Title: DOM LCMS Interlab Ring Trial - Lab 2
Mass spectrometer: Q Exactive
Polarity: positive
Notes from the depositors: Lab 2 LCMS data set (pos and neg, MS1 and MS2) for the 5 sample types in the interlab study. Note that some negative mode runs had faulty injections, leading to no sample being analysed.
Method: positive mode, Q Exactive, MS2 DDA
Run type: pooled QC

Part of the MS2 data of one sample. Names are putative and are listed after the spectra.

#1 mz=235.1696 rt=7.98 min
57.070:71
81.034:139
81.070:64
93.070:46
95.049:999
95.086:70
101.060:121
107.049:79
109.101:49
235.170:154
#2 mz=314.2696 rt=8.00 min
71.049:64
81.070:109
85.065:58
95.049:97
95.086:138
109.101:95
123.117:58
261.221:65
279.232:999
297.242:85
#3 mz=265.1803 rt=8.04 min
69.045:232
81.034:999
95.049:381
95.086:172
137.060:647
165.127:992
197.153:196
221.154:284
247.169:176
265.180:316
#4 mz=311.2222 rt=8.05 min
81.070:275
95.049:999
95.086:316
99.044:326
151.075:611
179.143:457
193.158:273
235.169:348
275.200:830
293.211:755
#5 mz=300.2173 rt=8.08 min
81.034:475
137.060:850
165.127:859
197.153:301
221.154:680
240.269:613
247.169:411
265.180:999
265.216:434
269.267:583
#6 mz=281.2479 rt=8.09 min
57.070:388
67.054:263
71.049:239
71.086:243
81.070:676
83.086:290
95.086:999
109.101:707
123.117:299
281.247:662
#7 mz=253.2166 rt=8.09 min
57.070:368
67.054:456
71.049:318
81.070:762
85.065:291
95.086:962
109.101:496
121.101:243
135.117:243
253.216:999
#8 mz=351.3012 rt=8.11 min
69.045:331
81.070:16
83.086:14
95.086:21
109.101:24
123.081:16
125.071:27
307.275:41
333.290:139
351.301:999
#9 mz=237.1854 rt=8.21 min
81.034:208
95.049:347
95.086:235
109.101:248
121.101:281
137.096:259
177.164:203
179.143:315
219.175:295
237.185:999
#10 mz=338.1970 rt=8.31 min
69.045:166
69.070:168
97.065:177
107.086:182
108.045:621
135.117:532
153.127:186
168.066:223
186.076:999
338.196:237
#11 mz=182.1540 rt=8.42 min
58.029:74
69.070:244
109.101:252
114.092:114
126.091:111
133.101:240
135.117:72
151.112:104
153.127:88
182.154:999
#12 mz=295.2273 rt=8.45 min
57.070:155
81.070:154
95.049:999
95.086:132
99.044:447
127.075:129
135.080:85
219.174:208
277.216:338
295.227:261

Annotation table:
1 (235.1696): Composition C15H23O2+; not identified further.
2 (314.2696): Fragment formulas: 279.232 C18H31O2+, 95.086 C7H11+. Composition C18H36NO3+; not identified further.
3 (265.1803): Assigned ions: 221.154 C14H21O2+, 197.153 C12H21O2+, 165.127 C11H17O+, 137.060 C8H9O2+, 95.049 C6H7O+, 81.034 C5H5O+. Composition C16H25O3+; not identified further. Co-elutes with 5, which gives this ion as a fragment: possibly formed in the source.
4 (311.2222): Composition C18H31O4+; not identified further.
5 (300.2173): Peaks explained: 265.180 C16H25O3+, 221.154 C14H21O2+, 165.127 C11H17O+, 137.060 C8H9O2+. C16H30NO4+; most likely C16H26O4 as [M+NH4]+. No structure assigned.
6 (281.2479): Main product ions: 109.101 C8H13+, 95.086 C7H11+, 83.086 C6H11+, 81.070 C6H9+, 67.054 C5H7+, 57.070 C4H9+. Composition C18H33O2+; not identified further.
7 (253.2166): Level 3: related to FA 18:1, with -C2H6 (-30.0470 Da). (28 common, 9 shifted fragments) Formula C16H28O2, [M+H]+. The link is tentative.
8 (351.3012): Main product ions: 333.290 C21H37N2O+, 307.275 C19H35N2O+, 69.045 C3H5N2+. C21H39N2O2+; most likely C21H38N2O2 as [M+H]+. No structure assigned.
9 (237.1854): Composition C15H25O2+; not identified further. Class: Prenol lipids.
10 (338.1970): C18H28NO5+; most likely C18H27NO5 as [M+H]+. No structure assigned.
11 (182.1540): Fragment formulas: 109.101 C8H13+, 69.070 C5H9+. Composition C11H20NO+; not identified further.
12 (295.2273): Fragments: 277.216 C18H29O2+, 219.174 C15H23O+, 99.044 C5H7O2+, 95.049 C6H7O+, 81.070 C6H9+, 57.070 C4H9+. Composition C18H31O3+; not identified further.
